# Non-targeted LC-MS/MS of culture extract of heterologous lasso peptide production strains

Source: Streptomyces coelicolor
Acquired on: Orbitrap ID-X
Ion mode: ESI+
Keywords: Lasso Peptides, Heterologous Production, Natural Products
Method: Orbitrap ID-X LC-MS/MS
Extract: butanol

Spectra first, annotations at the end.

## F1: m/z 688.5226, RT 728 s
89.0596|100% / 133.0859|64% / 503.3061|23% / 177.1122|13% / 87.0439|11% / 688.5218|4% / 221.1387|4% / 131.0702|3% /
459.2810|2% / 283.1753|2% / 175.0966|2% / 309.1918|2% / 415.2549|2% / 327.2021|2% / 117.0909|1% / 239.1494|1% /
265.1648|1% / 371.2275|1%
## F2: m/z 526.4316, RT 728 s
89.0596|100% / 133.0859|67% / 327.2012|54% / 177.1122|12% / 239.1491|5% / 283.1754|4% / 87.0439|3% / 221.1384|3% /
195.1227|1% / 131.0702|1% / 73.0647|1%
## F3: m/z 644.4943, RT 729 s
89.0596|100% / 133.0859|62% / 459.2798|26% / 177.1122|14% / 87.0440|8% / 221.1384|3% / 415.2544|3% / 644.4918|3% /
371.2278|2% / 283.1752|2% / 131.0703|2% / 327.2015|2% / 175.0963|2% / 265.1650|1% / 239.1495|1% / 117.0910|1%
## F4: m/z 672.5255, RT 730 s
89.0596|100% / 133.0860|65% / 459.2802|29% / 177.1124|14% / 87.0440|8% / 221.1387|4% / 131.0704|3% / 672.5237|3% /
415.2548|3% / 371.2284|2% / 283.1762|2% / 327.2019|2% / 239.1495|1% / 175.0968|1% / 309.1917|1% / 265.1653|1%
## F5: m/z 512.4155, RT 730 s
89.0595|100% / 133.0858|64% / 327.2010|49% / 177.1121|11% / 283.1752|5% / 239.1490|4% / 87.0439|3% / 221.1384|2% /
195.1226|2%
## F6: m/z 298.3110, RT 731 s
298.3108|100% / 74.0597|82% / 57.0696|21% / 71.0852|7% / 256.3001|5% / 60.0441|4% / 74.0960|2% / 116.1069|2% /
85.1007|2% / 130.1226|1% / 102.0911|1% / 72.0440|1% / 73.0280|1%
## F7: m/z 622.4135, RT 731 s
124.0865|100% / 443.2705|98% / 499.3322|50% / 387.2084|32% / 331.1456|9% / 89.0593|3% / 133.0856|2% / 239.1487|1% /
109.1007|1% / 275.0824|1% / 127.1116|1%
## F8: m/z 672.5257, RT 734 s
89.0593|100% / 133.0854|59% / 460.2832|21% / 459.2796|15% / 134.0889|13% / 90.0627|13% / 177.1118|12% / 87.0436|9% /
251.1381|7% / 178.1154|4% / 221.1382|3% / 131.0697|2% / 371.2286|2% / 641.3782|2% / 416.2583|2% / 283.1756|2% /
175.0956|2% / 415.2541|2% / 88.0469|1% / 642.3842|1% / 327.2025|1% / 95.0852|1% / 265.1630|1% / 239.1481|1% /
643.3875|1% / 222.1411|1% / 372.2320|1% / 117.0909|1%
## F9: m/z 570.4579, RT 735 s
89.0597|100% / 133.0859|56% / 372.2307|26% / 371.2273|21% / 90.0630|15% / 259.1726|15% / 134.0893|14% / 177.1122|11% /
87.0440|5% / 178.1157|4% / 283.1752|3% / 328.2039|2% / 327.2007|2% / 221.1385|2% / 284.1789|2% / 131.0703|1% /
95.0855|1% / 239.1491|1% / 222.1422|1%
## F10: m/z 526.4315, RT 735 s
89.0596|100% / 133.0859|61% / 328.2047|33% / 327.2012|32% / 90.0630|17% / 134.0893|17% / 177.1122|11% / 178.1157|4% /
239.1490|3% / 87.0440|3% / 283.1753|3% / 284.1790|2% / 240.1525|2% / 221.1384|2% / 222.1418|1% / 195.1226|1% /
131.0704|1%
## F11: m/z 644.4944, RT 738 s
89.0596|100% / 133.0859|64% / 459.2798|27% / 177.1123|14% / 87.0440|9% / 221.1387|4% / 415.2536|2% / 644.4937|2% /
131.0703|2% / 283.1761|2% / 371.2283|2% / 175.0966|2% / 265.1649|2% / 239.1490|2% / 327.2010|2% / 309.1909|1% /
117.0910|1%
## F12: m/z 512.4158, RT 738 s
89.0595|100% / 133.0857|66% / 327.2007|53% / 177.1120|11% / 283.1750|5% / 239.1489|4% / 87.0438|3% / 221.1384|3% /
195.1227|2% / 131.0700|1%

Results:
F1 (688.5226): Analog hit: Polidocanol | CCCCCCCCCCCCOCCOCCOCCOCCOCCOCCOCCOCCOCCO | [M+NH4]+ | delta +88.0524 | +C4H8O2. So [M+NH4]+ of C34H70O12. The link is tentative.
Annotated peaks: 87.0439 C4H7O2+; 89.0596 C4H9O2+; 117.0909 C6H13O2+; 131.0702 C6H11O3+; 133.0859 C6H13O3+; 175.0966 C8H15O4+; 177.1122 C8H17O4+; 221.1387 C10H21O5+; 239.1494 C10H23O6+; 265.1648 C12H25O6+; 283.1753 C12H27O7+; 309.1918 C14H29O7+; 327.2021 C14H31O8+; 371.2275 C16H35O9+; 415.2549 C18H39O10+; 459.2810 C20H43O11+; 503.3061 C22H47O12+; 688.5218 C34H74NO12+ precursor
F2 (526.4316): Likely formula C27H56O8 ([M+NH4]+, ion C27H60NO8+).
Chance of each structure for C27H56O8 [M+NH4]+: CCCCCCCCCCCCCOCCOCCOCCOCCOCCOCCOCCO, p=0.19; CCCCCCCCCCCC(C)OCCOCCOCCOCCOCCOCCOCCO (in silico), p=0.10; something else, p=0.71
Annotated peaks: 239.1491 C10H23O6+; 283.1754 C12H27O7+; 327.2012 C14H31O8+
F3 (644.4943): Level 3: related to the [M+NH4]+ ion of Polidocanol, CCCCCCCCCCCCOCCOCCOCCOCCOCCOCCOCCOCCOCCO, with +C2H4O (+44.0262 Da). So [M+NH4]+ of C32H66O11. Treat the relationship as a lead only.
Annotated peaks: 87.0440 C4H7O2+; 89.0596 C4H9O2+; 117.0910 C6H13O2+; 131.0703 C6H11O3+; 133.0859 C6H13O3+; 175.0963 C8H15O4+; 177.1122 C8H17O4+; 221.1384 C10H21O5+; 239.1495 C10H23O6+; 265.1650 C12H25O6+; 283.1752 C12H27O7+; 327.2015 C14H31O8+; 371.2278 C16H35O9+; 415.2544 C18H39O10+; 459.2798 C20H43O11+; 644.4918 C32H70NO11+ precursor
F4 (672.5255): Likely formula C34H70O11 ([M+NH4]+, ion C34H74NO11+). Likely class: Organooxygen compounds.
Chance of each structure for C34H70O11 [M+NH4]+: CCCCCCCCCCCCCCOCCOCCOCCOCCOCCOCCOCCOCCOCCOCCO, p=0.28; CCCCCCCCCCCCC(C)OCCOCCOCCOCCOCCOCCOCCOCCOCCOCCO (in silico), p=0.05; something else, p=0.67
Annotated peaks: 87.0440 C4H7O2+; 89.0596 C4H9O2+; 133.0860 C6H13O3+; 177.1124 C8H17O4+; 459.2802 C20H43O11+; 672.5237 C34H74NO11+ precursor
F5 (512.4155): Likely formula C26H54O8 ([M+NH4]+, ion C26H58NO8+).
Chance of each structure for C26H54O8 [M+NH4]+: Dodecylheptaglycol, CCCCCCCCCCCCOCCOCCOCCOCCOCCOCCOCCO, p=0.30; CCCCCCCCCCC(C)OCCOCCOCCOCCOCCOCCOCCO (in silico), p=0.05; something else, p=0.65
Annotated peaks: 89.0595 C4H9O2+; 133.0858 C6H13O3+; 177.1121 C8H17O4+; 283.1752 C12H27O7+; 327.2010 C14H31O8+
F6 (298.3110): Likely formula C19H39NO ([M+H]+, ion C19H40NO+).
Chance of each structure for C19H39NO [M+H]+: N-hexadecyl-N-methylacetamide, CCCCCCCCCCCCCCCCN(C)C(C)=O, p=0.18; something else, p=0.82
Annotated peaks: 57.0696 C4H9+; 60.0441 C2H6NO+; 71.0852 C5H11+; 74.0597 C3H8NO+; 256.3001 C17H38N+ (C2H2O lost); 298.3108 C19H40NO+ precursor
F7 (622.4135): Unknown.
F8 (672.5257): Likely formula C34H70O11 ([M+NH4]+, ion C34H74NO11+).
Chance of each structure for C34H70O11 [M+NH4]+: CCCCCCCCCCCCCCOCCOCCOCCOCCOCCOCCOCCOCCOCCOCCO, p=0.28; CCCCCCCCCCCCC(C)OCCOCCOCCOCCOCCOCCOCCOCCOCCOCCO (in silico), p=0.05; something else, p=0.67
Annotated peaks: 87.0436 C4H7O2+; 89.0593 C4H9O2+; 133.0854 C6H13O3+; 177.1118 C8H17O4+; 459.2796 C20H43O11+
F9 (570.4579): Likely formula C29H60O9 ([M+NH4]+, ion C29H64NO9+).
Chance of each structure for C29H60O9 [M+NH4]+: CCCCCCCCCCCC(C)OCCOCCOCCOCCOCCOCCOCCOCCO, p=0.26; CCCCCCCCCCCCCOCCOCCOCCOCCOCCOCCOCCOCCO, p=0.14; CCCCCCCCCCC(CC)OCCOCCOCCOCCOCCOCCOCCOCCO (in silico), p=0.04; CCCCCCC(CCCCCC)OCCOCCOCCOCCOCCOCCOCCOCCO (in silico), p=0.03; something else, p=0.53
Annotated peaks: 87.0440 C4H7O2+; 89.0597 C4H9O2+; 133.0859 C6H13O3+; 177.1122 C8H17O4+; 371.2273 C16H35O9+
F10 (526.4315): Likely formula C27H56O8 ([M+NH4]+, ion C27H60NO8+).
Chance of each structure for C27H56O8 [M+NH4]+: CCCCCCCCCCCCCOCCOCCOCCOCCOCCOCCOCCO, p=0.18; CCCCCCCCCCCC(C)OCCOCCOCCOCCOCCOCCOCCO (in silico), p=0.06; something else, p=0.76
Annotated peaks: 327.2012 C14H31O8+
F11 (644.4944): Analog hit: Polidocanol | CCCCCCCCCCCCOCCOCCOCCOCCOCCOCCOCCOCCOCCO | [M+NH4]+ | delta +44.0262 | +C2H4O. Formula C32H66O11, [M+NH4]+. The formula is firmer than the structure.
Annotated peaks: 87.0440 C4H7O2+; 89.0596 C4H9O2+; 117.0910 C6H13O2+; 131.0703 C6H11O3+; 133.0859 C6H13O3+; 175.0966 C8H15O4+; 177.1123 C8H17O4+; 221.1387 C10H21O5+; 239.1490 C10H23O6+; 265.1649 C12H25O6+; 283.1761 C12H27O7+; 309.1909 C14H29O7+; 327.2010 C14H31O8+; 371.2283 C16H35O9+; 415.2536 C18H39O10+; 459.2798 C20H43O11+; 644.4937 C32H70NO11+ precursor
F12 (512.4158): Likely formula C26H54O8 ([M+NH4]+, ion C26H58NO8+).
Chance of each structure for C26H54O8 [M+NH4]+: Dodecylheptaglycol, CCCCCCCCCCCCOCCOCCOCCOCCOCCOCCOCCO, p=0.30; CCCCCCCCCCC(C)OCCOCCOCCOCCOCCOCCOCCO (in silico), p=0.05; something else, p=0.65
Annotated peaks: 89.0595 C4H9O2+; 133.0857 C6H13O3+; 177.1120 C8H17O4+; 239.1489 C10H23O6+; 283.1750 C12H27O7+; 327.2007 C14H31O8+
